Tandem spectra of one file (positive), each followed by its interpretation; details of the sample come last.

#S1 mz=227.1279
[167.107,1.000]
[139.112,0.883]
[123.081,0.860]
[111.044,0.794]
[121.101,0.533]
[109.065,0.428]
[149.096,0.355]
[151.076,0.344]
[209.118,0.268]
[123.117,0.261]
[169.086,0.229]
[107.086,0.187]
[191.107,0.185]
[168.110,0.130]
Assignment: Ion formula C12H19O4+; adduct and structure open. Retention time: 155 s.

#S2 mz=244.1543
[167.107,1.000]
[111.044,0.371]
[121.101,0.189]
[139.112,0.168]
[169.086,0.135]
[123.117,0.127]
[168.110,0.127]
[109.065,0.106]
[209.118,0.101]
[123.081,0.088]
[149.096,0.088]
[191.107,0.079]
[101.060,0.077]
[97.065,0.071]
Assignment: Ion formula C12H22NO4+; adduct and structure open. Retention time: 155 s.

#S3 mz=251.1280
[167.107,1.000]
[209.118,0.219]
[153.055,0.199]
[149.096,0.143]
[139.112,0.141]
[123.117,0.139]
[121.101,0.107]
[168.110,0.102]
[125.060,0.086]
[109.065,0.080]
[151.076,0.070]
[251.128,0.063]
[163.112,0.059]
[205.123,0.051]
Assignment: Ion formula C14H19O4+; adduct and structure open. Retention time: 156 s.

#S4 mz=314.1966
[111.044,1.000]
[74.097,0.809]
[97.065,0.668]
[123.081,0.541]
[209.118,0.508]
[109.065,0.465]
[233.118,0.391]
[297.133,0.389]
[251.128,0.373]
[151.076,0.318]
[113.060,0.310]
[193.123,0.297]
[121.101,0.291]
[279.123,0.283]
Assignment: Ion formula C16H28NO5+; adduct and structure open. Retention time: 162 s.

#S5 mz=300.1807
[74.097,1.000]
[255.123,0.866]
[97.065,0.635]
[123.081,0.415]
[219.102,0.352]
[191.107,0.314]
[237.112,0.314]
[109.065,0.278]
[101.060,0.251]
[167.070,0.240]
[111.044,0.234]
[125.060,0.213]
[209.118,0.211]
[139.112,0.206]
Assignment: Ion formula C15H26NO5+; adduct and structure open. Retention time: 162 s.

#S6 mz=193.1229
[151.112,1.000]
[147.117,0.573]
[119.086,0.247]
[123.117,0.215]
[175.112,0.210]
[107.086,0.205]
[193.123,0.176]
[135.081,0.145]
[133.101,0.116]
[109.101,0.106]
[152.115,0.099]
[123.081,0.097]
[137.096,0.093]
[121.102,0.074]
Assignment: Ion formula C12H17O2+; adduct and structure open. Retention time: 162 s.

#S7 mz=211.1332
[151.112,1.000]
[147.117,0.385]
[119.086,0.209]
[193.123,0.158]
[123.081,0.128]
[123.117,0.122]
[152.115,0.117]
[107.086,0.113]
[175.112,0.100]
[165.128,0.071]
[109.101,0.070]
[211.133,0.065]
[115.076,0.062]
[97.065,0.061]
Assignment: Ion formula C12H19O3+; adduct and structure open. Retention time: 162 s.

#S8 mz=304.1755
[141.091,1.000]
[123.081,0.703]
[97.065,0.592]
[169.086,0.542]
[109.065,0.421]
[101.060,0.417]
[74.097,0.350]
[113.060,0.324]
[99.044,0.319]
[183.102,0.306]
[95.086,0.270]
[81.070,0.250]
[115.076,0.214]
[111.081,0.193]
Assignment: Ion formula C14H26NO6+; adduct and structure open. Retention time: 163 s.

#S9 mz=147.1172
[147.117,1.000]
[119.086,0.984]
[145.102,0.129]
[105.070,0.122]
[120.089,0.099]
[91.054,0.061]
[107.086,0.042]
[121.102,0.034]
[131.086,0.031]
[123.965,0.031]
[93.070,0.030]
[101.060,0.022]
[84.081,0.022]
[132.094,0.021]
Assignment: Ion formula C11H15+; adduct and structure open. Retention time: 163 s.

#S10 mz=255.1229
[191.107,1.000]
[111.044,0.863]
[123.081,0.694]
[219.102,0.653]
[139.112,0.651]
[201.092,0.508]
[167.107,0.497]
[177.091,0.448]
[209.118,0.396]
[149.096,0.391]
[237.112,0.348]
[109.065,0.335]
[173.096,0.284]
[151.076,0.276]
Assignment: Ion formula C13H19O5+; adduct and structure open. Retention time: 163 s.

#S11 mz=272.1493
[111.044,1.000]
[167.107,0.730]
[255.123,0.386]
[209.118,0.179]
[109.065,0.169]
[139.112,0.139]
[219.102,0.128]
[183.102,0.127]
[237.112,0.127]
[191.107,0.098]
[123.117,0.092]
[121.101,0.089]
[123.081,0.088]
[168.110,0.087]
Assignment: Likely formula C13H18O5 ([M+NH4]+, ion C13H22NO5+). Retention time: 164 s.

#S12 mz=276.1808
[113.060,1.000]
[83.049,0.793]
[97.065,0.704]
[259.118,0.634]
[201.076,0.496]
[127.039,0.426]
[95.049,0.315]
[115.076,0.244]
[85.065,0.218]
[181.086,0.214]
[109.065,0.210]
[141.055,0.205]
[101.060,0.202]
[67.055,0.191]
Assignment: Likely formula C13H22O5 ([M+NH4]+, ion C13H26NO5+). Retention time: 164 s.

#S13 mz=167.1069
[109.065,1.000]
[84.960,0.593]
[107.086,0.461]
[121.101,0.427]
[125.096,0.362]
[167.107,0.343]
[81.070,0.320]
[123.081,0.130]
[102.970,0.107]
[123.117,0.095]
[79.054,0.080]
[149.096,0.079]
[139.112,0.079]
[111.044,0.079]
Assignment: Ion formula C10H15O2+; adduct and structure open. Retention time: 165 s.

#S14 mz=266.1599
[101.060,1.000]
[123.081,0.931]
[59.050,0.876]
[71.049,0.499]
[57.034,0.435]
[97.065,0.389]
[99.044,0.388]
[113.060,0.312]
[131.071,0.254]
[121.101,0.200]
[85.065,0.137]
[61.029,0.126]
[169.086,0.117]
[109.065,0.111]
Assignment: Likely formula C11H20O6 ([M+NH4]+, ion C11H24NO6+). Retention time: 166 s.

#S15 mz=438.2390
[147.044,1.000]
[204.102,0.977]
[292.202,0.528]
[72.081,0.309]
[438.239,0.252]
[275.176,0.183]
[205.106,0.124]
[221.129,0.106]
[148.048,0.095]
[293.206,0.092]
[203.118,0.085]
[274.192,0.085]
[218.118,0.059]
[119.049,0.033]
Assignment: [M+H]+, C25H31N3O4, C(CCNCCCNC(=O)C=Cc1ccc(O)cc1)CNC(=O)C=Cc1ccc(O)cc1, Dicoumaroyl Spermidine [level 2]. Class: Benzenoids / Benzene and substituted derivatives. Retention time: 166 s.

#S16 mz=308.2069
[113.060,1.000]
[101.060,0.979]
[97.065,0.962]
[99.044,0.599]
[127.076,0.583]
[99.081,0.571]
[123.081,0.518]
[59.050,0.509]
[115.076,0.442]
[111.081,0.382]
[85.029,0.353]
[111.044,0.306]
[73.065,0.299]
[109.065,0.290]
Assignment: Likely formula C14H26O6 ([M+NH4]+, ion C14H30NO6+). Retention time: 166 s.

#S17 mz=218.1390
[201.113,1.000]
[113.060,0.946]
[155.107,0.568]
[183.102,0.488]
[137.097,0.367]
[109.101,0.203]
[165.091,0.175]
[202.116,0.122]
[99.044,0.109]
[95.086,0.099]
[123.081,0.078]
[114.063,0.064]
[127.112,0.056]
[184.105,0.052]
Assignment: Ion formula C10H20NO4+; adduct and structure open. Retention time: 167 s.

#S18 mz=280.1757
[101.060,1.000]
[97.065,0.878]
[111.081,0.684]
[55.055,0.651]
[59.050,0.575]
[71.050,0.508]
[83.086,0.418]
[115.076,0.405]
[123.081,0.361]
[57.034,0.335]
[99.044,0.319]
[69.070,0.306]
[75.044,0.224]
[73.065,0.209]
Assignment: Likely formula C12H22O6 ([M+NH4]+, ion C12H26NO6+). Retention time: 168 s.

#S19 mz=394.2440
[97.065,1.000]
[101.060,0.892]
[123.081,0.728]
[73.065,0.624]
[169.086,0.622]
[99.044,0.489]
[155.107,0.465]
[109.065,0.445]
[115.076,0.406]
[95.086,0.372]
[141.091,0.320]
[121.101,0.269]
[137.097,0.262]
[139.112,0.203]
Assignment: Likely formula C18H32O8 ([M+NH4]+, ion C18H36NO8+). Retention time: 168 s.

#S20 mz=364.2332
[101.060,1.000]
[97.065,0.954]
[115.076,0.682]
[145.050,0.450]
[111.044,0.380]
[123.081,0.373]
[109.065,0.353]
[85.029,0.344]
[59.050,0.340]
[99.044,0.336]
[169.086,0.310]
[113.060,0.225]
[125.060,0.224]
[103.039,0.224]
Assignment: Likely formula C17H30O7 ([M+NH4]+, ion C17H34NO7+). Retention time: 168 s.

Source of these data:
Organism or sample type: Mus musculus
MS platform: Q Exactive
Material: feces
Treatment: mono-colonized with Prevotella copri
Title: Mono-Colonized GF Reporter Mice
Tags: Germ-free, Mouse
